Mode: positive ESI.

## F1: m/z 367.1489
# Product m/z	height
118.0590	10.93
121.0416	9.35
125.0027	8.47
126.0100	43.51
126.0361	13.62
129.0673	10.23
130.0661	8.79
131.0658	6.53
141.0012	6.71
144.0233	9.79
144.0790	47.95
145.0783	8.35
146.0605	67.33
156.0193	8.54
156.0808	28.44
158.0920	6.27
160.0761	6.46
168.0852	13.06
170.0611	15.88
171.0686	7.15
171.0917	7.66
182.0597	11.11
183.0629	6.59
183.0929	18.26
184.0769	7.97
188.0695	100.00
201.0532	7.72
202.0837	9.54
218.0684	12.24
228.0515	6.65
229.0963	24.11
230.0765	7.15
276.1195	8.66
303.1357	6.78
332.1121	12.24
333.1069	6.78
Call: Formula C17H22N2O7, ion [M+H]+. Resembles 1-beta-D-Glucopyranosyl-L-tryptophan (NC(Cc1cn(C2OC(CO)C(O)C(O)C2O)c2ccccc12)C(=O)O) but not peak for peak; possibly an isomer. Belongs to Nucleosides, nucleotides, and analogues / Nucleoside and nucleotide analogues. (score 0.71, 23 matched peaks). Observed at 48 s.
Peaks: 130.0661 = C9H8N+; 146.0605 = C9H8NO+; 156.0808 = C11H10N+; 160.0761 = C10H10NO+; 170.0611 = C11H8NO+ (C6H15NO6 lost); 182.0597 = C12H8NO+ (C5H15NO6 lost); 183.0929 = C12H11N2+ (C5H12O7 lost); 184.0769 = C12H10NO+ (C5H13NO6 lost); 188.0695 = C11H10NO2+ (C6H13NO5 lost); 218.0684 = C11H10N2O3+•; 229.0963 = C13H13N2O2+ (C4H10O5 lost); 303.1357 = C16H19N2O4+ (CH2O2 + H2O lost); 332.1121 = C17H18NO6+ (H2O + NH3 lost)

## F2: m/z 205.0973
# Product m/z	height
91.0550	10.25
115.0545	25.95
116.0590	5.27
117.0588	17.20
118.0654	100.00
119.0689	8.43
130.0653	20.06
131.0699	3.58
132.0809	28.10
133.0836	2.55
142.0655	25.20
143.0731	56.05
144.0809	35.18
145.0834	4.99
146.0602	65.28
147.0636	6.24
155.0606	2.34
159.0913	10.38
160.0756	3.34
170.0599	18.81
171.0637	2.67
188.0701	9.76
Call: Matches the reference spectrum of Tryptophan. Formula C11H12N2O2, ion [M+H]+, structure c1ccc2c(CC(N)C(=O)O)c[nH]c2c1. Compound class: Indoles and derivatives. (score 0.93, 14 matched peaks). Observed at 53 s.
Peaks: 91.0550 = C7H7+ (C4H6N2O2 lost); 115.0545 = C9H7+ (C2H6N2O2 lost); 118.0654 = C8H8N+ from *c1c[nH]c2ccccc12; 130.0653 = C9H8N+ indolylmethyl (quinolinium); 132.0809 = C9H10N+ from *Cc1c[nH]c2ccccc12; 142.0655 = C10H8N+ (CH5NO2 lost); 143.0731 = C10H9N+•; 144.0809 = C10H10N+ (CH3NO2 lost); 146.0602 = C9H8NO+ (C2H5NO lost); 159.0913 = C10H11N2+ tryptophan immonium; 170.0599 = C11H8NO+ (H2O + NH3 lost); 188.0701 = C11H10NO2+ (NH3 lost)

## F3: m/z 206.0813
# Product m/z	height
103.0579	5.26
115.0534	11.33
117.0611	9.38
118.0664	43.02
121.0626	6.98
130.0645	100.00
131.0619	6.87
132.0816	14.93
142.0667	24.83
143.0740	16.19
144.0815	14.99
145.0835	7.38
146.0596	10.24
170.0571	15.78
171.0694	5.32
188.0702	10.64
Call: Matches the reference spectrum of Indolelactic acid. Formula C11H11NO3, ion [M+H]+, structure c1cccc2c(CC(O)C(=O)O)c[nH]c12. Class: Organoheterocyclic compounds > Indoles and derivatives. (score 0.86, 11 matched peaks). Observed at 176 s.
Peaks: 115.0534 = C9H7+ (C2H5NO3 lost); 118.0664 = C8H8N+ from *c1c[nH]c2ccccc12; 130.0645 = C9H8N+ indolylmethyl (quinolinium); 132.0816 = C9H10N+ from *Cc1c[nH]c2ccccc12; 143.0740 = C10H9N+•; 144.0815 = C10H10N+ (CH2O3 lost); 146.0596 = C9H8NO+ (C2H4O2 lost); 188.0702 = C11H10NO2+ (H2O lost)

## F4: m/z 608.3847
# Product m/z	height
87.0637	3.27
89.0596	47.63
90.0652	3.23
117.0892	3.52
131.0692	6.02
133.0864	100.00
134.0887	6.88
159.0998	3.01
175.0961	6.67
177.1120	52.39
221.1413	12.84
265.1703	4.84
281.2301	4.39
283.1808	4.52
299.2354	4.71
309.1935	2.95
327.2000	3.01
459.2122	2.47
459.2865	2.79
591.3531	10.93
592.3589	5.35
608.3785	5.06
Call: Formula C26H54O14, ion [M+NH4]+. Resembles HO-PEG13-OH (OCCOCCOCCOCCOCCOCCOCCOCCOCCOCCOCCOCCOCCO) but not peak for peak; possibly an isomer. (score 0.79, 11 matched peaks). Observed at 203 s.
Peaks: 89.0596 = C4H9O2+; 133.0864 = C6H13O3+; 177.1120 = C8H17O4+; 221.1413 = C13H19NO2+•

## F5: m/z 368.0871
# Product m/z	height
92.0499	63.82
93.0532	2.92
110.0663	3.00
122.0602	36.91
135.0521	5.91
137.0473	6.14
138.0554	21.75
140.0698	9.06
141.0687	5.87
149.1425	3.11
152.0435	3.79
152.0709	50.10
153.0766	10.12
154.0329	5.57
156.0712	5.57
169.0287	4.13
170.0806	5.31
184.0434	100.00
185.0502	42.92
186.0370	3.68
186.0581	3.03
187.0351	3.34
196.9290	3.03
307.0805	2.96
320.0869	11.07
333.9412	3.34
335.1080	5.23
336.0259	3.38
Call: Level 3: C16H15F2N3O3S | [M+H]+ | Pantoprazole sulfide or isomer | COc1ccnc(CSc2nc3cc(OC(F)F)ccc3[nH]2)c1OC. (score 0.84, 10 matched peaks). Observed at 241 s.
Peaks: 185.0502 = C11H6FN2+ (C5H10FNO3S lost)

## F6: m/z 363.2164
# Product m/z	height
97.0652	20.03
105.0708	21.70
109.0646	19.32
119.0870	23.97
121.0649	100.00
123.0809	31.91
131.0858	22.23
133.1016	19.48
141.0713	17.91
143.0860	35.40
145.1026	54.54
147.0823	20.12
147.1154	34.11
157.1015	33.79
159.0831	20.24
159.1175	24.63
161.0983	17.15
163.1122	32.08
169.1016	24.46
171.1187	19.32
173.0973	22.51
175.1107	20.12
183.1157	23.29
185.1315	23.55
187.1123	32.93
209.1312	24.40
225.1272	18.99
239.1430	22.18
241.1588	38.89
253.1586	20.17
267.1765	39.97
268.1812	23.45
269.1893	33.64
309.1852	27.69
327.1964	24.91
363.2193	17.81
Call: Level 2: Hydrocortisone | C21H30O5 | [M+H]+ | CC12CCC(=O)C=C1CCC1C2C(O)CC2(C)C1CCC2(O)C(=O)CO. Observed at 247 s.
Peaks: 97.0652 = C6H9O+; 105.0708 = C8H9+; 109.0646 = C7H9O+; 121.0649 = C8H9O+; 123.0809 = C8H11O+; 131.0858 = C10H11+; 133.1016 = C10H13+; 143.0860 = C11H11+; 157.1015 = C12H13+; 159.1175 = C12H15+; 163.1122 = C11H15O+; 169.1016 = C13H13+ (C8H18O5 lost); 173.0973 = C12H13O+ (C9H18O4 lost); 175.1107 = C12H15O+ (C9H16O4 lost); 185.1315 = C14H17+ (C7H14O5 lost); 187.1123 = C13H15O+ (C8H16O4 lost); 241.1588 = C17H21O+ (C4H10O4 lost); 253.1586 = C18H21O+ (C3H10O4 lost); 267.1765 = C19H23O+ (C2H8O4 lost); 268.1812 = C19H24O+•; 269.1893 = C19H25O+ (C2H6O4 lost); 309.1852 = C21H25O2+ (3 H2O lost); 363.2193 = C21H31O5+ (precursor)

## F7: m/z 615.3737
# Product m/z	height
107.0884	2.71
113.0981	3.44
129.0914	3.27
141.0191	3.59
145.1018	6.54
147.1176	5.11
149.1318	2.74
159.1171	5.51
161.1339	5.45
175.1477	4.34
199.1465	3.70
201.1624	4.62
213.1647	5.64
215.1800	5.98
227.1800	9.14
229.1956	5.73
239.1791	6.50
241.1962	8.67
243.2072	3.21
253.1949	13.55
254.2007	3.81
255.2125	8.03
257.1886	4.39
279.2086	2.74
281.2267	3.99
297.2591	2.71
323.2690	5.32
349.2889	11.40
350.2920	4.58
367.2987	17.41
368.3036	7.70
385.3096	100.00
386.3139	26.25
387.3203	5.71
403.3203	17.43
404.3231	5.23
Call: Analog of Cholic acid glucuronide (CC(CCC(=O)O)C1CCC2C3C(O)CC4CC(OC5OC(C(=O)O)C(O)C(O)C5O)CCC4(C)C3CC(O)C12C); mass difference +30.0470, +C2H6. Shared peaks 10, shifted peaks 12. Formula C32H54O11, [M+H]+. Treat the relationship as a lead only. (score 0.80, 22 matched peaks). Observed at 285 s.
Peaks: 141.0191 = C6H5O4+; 145.1018 = C11H13+; 147.1176 = C11H15+; 149.1318 = C11H17+; 159.1171 = C12H15+; 161.1339 = C12H17+; 175.1477 = C13H19+; 213.1647 = C16H21+; 215.1800 = C16H23+; 227.1800 = C17H23+; 229.1956 = C17H25+; 239.1791 = C18H23+; 241.1962 = C18H25+; 255.2125 = C19H27+; 257.1886 = C18H25O+; 385.3096 = C26H41O2+; 403.3203 = C26H43O3+

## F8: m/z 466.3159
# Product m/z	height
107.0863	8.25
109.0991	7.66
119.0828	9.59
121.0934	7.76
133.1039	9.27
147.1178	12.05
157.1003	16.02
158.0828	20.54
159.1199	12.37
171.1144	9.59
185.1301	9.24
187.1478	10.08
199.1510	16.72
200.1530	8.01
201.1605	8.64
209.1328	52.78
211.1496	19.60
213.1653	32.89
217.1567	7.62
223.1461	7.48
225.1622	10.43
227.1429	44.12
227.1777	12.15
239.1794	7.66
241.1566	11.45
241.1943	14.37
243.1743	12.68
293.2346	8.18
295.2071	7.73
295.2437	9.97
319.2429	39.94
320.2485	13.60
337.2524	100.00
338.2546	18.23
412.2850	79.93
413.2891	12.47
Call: C26H43NO6, [M+H]+: glycocholic acid or an isomer (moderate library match). CC(CCC(=O)NCC(=O)O)C1CCC2C3C(O)CC4CC(O)CCC4(C)C3CC(O)C12C. Class: Lipids and lipid-like molecules / Steroids and steroid derivatives. Observed at 286 s.
Peaks: 107.0863 = C8H11+; 147.1178 = C11H15+; 157.1003 = C12H13+; 187.1478 = C14H19+; 209.1328 = C16H17+; 211.1496 = C16H19+; 213.1653 = C16H21+; 227.1429 = C16H19O+; 239.1794 = C18H23+; 241.1943 = C18H25+; 243.1743 = C17H23O+; 319.2429 = C24H31+ (C2H13NO6 lost); 337.2524 = C24H33O+ (C2H11NO5 lost); 412.2850 = C26H38NO3+ (3 H2O lost)

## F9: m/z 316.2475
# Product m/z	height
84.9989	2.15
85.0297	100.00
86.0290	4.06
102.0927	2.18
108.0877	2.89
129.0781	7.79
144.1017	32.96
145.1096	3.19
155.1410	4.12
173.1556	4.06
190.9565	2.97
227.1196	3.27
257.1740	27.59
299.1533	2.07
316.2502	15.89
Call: Lipid: CAR 10:0 (C17H33NO4, [M+H]+). Observed at 294 s.
Peaks: 85.0297 = C4H5O2+; 144.1017 = C7H14NO2+ (C10H20O2 lost); 257.1740 = C14H25O4+ (C3H9N lost); 316.2502 = C17H34NO4+ (precursor)

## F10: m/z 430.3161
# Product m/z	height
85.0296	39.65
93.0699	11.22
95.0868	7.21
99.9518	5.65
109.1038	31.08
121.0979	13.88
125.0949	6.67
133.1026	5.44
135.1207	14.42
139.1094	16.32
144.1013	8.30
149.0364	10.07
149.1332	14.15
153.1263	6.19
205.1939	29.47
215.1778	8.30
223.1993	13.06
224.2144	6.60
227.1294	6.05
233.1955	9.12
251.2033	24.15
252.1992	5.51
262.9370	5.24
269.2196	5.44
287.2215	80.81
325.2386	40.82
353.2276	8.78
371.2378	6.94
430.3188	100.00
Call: CAR 16:1;O2, C23H43NO6, [M+H]+; acylcarnitine by its class-specific fragments. Observed at 312 s.
Peaks: 85.0296 = C4H5O2+; 93.0699 = C7H9+; 95.0868 = C7H11+; 144.1013 = C7H14NO2+; 149.1332 = C11H17+; 205.1939 = C15H25+; 227.1294 = C12H19O4+; 287.2215 = C16H31O4+ (C7H13NO2 lost); 325.2386 = C19H33O4+ (C4H11NO2 lost); 430.3188 = C23H44NO6+ (precursor)

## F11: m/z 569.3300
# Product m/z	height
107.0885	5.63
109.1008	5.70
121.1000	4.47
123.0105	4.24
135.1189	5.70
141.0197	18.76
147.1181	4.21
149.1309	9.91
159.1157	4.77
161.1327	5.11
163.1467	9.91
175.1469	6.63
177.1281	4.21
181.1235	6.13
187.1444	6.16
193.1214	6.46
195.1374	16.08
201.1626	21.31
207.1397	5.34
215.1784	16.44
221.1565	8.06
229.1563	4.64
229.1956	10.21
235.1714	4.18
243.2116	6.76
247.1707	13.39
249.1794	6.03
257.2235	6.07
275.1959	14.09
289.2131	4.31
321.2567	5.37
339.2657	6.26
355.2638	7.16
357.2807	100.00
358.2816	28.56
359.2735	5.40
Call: Level 2: 23-carboxy-7-hydroxy-24-norcholan-3-yl b-D-glucopyranosiduronic acid | C30H48O10 | [M+H]+ | CC(CCC(=O)O)C1CCC2C3C(O)CC4CC(OC5OC(C(=O)O)C(O)C(O)C5O)CCC4(C)C3CCC12C No standard was run, so an isomer is possible. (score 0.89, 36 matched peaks). Observed at 313 s.
Peaks: 109.1008 = C8H13+; 147.1181 = C11H15+; 161.1327 = C12H17+; 177.1281 = C12H17O+; 181.1235 = C11H17O2+; 193.1214 = C12H17O2+; 195.1374 = C12H19O2+; 201.1626 = C15H21+; 207.1397 = C13H19O2+; 215.1784 = C16H23+; 229.1956 = C17H25+; 243.2116 = C18H27+; 247.1707 = C16H23O2+; 355.2638 = C24H35O2+; 357.2807 = C24H37O2+

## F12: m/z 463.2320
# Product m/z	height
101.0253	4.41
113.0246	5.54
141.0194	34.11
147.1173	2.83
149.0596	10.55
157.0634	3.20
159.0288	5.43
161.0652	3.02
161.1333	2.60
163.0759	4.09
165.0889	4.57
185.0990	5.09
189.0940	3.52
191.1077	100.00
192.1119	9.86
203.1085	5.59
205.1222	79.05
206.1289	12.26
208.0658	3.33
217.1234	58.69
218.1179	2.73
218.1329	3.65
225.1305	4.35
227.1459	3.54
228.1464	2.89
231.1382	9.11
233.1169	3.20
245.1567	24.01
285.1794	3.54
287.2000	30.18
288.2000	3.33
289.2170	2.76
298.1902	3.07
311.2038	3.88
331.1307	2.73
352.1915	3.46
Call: Ion formula C25H35O8+; adduct and structure open. Observed at 326 s.
Peaks: 113.0246 = C5H5O3+; 141.0194 = C6H5O4+; 149.0596 = C9H9O2+; 159.0288 = C6H7O5+; 163.0759 = C10H11O2+; 191.1077 = C12H15O2+; 205.1222 = C13H17O2+; 206.1289 = C13H18O2+•; 217.1234 = C14H17O2+; 231.1382 = C15H19O2+; 287.2000 = C19H27O2+ (C6H8O6 lost)

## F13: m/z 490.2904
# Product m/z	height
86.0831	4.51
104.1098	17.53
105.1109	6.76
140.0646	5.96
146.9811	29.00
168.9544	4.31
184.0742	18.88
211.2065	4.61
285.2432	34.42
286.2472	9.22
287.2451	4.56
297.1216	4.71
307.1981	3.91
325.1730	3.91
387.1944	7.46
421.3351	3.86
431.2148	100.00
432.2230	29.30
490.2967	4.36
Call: Level 3: C22H46NO7P | [M+Na]+ | LPC 14:0 or isomer. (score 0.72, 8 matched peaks). Observed at 357 s.
Peaks: 146.9811 = C2H5NaO4P+; 285.2432 = C17H33O3+; 431.2148 = C19H37NaO7P+ (C3H9N lost); 490.2967 = C22H46NNaO7P+ (precursor)

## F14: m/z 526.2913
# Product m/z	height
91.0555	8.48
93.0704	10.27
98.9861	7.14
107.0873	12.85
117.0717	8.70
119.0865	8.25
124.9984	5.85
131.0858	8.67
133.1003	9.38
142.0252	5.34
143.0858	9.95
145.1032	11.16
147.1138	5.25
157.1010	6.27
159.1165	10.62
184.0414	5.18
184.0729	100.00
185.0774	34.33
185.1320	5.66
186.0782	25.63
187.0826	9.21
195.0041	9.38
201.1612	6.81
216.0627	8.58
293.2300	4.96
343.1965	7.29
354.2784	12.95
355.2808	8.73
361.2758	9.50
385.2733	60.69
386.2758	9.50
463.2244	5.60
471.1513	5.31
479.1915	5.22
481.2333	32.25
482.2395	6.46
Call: Ion formula C27H45NO7P+; adduct and structure open. Likely class: Glycerophospholipids. Observed at 375 s.
Peaks: 91.0555 = C7H7+; 93.0704 = C7H9+; 119.0865 = C9H11+; 131.0858 = C10H11+; 133.1003 = C10H13+; 143.0858 = C11H11+; 157.1010 = C12H13+; 159.1165 = C12H15+; 184.0729 = C5H15NO4P+; 185.1320 = C14H17+; 216.0627 = C5H15NO6P+; 361.2758 = C23H37O3+ (C4H8NO4P lost); 385.2733 = C25H37O3+ (C2H8NO4P lost); 463.2244 = C25H36O6P+ (C2H9NO lost); 481.2333 = C25H38O7P+ (C2H7N lost)

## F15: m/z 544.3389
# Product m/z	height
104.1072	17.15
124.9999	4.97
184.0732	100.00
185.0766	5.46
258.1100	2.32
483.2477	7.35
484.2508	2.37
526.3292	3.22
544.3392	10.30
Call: Level 3: LPC 20:4 | C28H50NO7P | [M+H]+. Observed at 380 s.
Peaks: 104.1072 = C5H14NO+; 124.9999 = C2H6O4P+; 184.0732 = C5H15NO4P+; 544.3392 = C28H51NO7P+ (precursor)

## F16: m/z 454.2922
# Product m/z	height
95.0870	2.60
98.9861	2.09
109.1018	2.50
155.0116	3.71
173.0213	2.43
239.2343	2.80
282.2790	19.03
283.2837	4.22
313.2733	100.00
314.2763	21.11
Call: Level 3: LPE 16:0 | C21H44NO7P | [M+H]+. Observed at 386 s.
Peaks: 282.2790 = C18H36NO+ (C3H9O6P lost); 313.2733 = C19H37O3+ (C2H8NO4P lost)

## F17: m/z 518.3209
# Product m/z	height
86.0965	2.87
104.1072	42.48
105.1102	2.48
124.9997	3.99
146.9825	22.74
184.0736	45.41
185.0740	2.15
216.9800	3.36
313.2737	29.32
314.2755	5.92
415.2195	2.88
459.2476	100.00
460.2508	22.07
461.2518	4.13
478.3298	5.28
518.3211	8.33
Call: Level 3: C24H50NO7P | [M+Na]+ | LPC 16:0 or isomer. (lysophosphatidylcholine). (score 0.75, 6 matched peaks). Observed at 393 s.
Peaks: 86.0965 = C5H12N+; 104.1072 = C5H14NO+; 146.9825 = C2H5NaO4P+; 313.2737 = C19H37O3+; 415.2195 = C19H37NaO6P+ (C5H13NO lost); 459.2476 = C21H41NaO7P+ (C3H9N lost); 518.3211 = C24H50NNaO7P+ (precursor)

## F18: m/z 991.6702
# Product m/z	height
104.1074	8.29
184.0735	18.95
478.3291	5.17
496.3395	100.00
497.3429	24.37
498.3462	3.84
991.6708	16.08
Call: Ion formula C48H101N2O14P2+; adduct and structure open. Likely class: Glycerophospholipids. Observed at 393 s.
Peaks: 104.1074 = C5H14NO+; 184.0735 = C5H15NO4P+; 991.6708 = C48H101N2O14P2+ (precursor)

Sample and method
Source: Homo sapiens
Instrument: maXis
Sample: material: plasma
Title: S aureus infection biomarkers
MassIVE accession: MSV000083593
